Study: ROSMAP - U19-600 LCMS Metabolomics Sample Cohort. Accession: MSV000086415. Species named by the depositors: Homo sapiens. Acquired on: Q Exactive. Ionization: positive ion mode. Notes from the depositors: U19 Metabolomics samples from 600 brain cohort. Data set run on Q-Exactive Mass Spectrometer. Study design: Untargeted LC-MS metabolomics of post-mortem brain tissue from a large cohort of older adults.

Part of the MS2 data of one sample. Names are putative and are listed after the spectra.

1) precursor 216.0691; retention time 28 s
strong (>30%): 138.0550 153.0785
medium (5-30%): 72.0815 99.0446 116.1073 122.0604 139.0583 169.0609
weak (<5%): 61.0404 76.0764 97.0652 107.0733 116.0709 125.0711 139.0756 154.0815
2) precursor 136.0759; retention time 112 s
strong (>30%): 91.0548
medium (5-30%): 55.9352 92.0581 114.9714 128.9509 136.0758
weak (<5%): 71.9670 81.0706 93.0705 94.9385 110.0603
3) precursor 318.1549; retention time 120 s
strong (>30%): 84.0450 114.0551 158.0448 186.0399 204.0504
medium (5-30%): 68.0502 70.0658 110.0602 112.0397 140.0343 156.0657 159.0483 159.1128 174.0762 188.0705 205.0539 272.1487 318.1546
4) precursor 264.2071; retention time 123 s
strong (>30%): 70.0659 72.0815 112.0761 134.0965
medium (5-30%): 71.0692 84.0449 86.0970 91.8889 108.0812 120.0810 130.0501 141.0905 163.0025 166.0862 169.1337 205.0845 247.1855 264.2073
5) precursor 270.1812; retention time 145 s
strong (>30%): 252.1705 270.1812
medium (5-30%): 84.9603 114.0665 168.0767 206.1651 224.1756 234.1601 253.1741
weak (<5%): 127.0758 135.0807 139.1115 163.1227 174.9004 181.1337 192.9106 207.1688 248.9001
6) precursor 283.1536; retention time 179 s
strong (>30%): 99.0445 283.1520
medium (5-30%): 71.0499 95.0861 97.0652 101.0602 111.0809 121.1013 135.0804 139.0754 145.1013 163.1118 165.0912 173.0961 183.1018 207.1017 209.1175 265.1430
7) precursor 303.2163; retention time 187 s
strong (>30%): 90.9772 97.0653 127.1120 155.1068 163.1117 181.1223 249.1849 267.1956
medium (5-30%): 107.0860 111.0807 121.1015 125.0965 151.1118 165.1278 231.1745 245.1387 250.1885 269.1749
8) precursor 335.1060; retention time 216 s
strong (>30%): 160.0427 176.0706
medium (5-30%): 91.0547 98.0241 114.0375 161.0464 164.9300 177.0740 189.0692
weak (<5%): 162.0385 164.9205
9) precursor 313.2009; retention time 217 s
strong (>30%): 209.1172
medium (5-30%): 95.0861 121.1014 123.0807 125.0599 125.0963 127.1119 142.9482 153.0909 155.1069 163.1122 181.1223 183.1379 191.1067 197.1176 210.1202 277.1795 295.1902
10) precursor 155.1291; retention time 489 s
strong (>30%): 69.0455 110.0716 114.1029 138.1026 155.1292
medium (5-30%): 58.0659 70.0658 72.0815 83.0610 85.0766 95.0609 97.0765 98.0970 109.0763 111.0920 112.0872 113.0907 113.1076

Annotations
1 (216.0691): Tentative composition C9H14NO3S+.
Peak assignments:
- 72.0815 C4H10N+
- 99.0446 C5H7O2+
- 116.1073 C6H14NO+
- 122.0604 C7H8NO+
- 138.0550 C7H8NO2+
- 153.0785 C8H11NO2+•
2 (136.0759): Composition C8H10NO+; not identified further. Likely class: Benzene and substituted derivatives.
Peak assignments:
- 91.0548 C7H7+
- 93.0705 C7H9+
- 136.0758 C8H10NO+ precursor
3 (318.1549): Ion C14H24NO7+, likely [M+H]+ of C14H23NO7; structure open. Likely class: Carboxylic acids and derivatives.
Peak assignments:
- 68.0502 C4H6N+
- 70.0658 C4H8N+
- 84.0450 C4H6NO+
- 110.0602 C6H8NO+
- 112.0397 C5H6NO2+
- 114.0551 C5H8NO2+
- 140.0343 C6H6NO3+
- 156.0657 C7H10NO3+
- 158.0448 C6H8NO4+
- 174.0762 C7H12NO4+
- 186.0399 C7H8NO5+
- 188.0705 C11H10NO2+
- 204.0504 C7H10NO6+
- 318.1546 C14H24NO7+ precursor
4 (264.2071): Composition C15H26N3O+; not identified further.
Peak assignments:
- 70.0659 C4H8N+
- 72.0815 C4H10N+
- 84.0449 C4H6NO+
- 86.0970 C5H12N+
- 108.0812 C7H10N+
- 112.0761 C6H10NO+
- 120.0810 C8H10N+
- 134.0965 C9H12N+
- 169.1337 C9H17N2O+
- 264.2073 C15H26N3O+ precursor
5 (270.1812): Ion C13H24N3O3+, likely [M+H]+ of C13H23N3O3; structure open.
Peak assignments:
- 114.0665 C4H8N3O+
- 127.0758 C7H11O2+
- 135.0807 C9H11O+
- 139.1115 C9H15O+
- 163.1227 C10H15N2+
- 168.0767 C7H10N3O2+
- 181.1337 C10H17N2O+
- 206.1651 C12H20N3+
- 224.1756 C12H22N3O+
- 234.1601 C13H20N3O+
- 252.1705 C13H22N3O2+
- 270.1812 C13H24N3O3+ precursor
6 (283.1536): Unassigned.
7 (303.2163): Ion C16H31O5+, likely [M+H]+ of C16H30O5; structure open.
Peak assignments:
- 97.0653 C6H9O+
- 107.0860 C8H11+
- 111.0807 C7H11O+
- 121.1015 C9H13+
- 125.0965 C8H13O+
- 127.1120 C8H15O+
- 151.1118 C10H15O+
- 155.1068 C9H15O2+
- 163.1117 C11H15O+
- 165.1278 C11H17O+
- 231.1745 C16H23O+
- 245.1387 C12H21O5+
- 249.1849 C16H25O2+
- 267.1956 C16H27O3+
- 269.1749 C15H25O4+
8 (335.1060): Neutral formula C16H18N2O4S ([M+H]+); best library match Penicillin G, SMILES CC1(C)SC2C(NC(=O)Cc3ccccc3)C(=O)N2C1C(=O)O. Belongs to Carboxylic acids and derivatives.
Peak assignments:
- 114.0375 C5H8NS+
- 160.0427 C6H10NO2S+
- 162.0385 C9H8NS+
- 176.0706 C10H10NO2+
- 189.0692 C7H13N2O2S+
9 (313.2009): Composition C17H29O5+; not identified further.
Peak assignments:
- 95.0861 C7H11+
- 121.1014 C9H13+
- 123.0807 C8H11O+
- 125.0599 C7H9O2+
- 125.0963 C8H13O+
- 127.1119 C8H15O+
- 153.0909 C9H13O2+
- 155.1069 C9H15O2+
- 163.1122 C11H15O+
- 181.1223 C11H17O2+
- 183.1379 C11H19O2+
- 197.1176 C11H17O3+
- 209.1172 C12H17O3+
- 295.1902 C17H27O4+
10 (155.1291): Composition C7H15N4+; not identified further.
Peak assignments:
- 58.0659 C3H8N+
- 69.0455 C3H5N2+
- 70.0658 C4H8N+
- 72.0815 C4H10N+
- 83.0610 C4H7N2+
- 85.0766 C4H9N2+
- 95.0609 C5H7N2+
- 97.0765 C5H9N2+
- 98.0970 C6H12N+
- 109.0763 C6H9N2+
- 110.0716 C5H8N3+
- 111.0920 C6H11N2+
- 112.0872 C5H10N3+
- 113.1076 C6H13N2+
- 114.1029 C5H12N3+
- 138.1026 C7H12N3+
- 155.1292 C7H15N4+ precursor
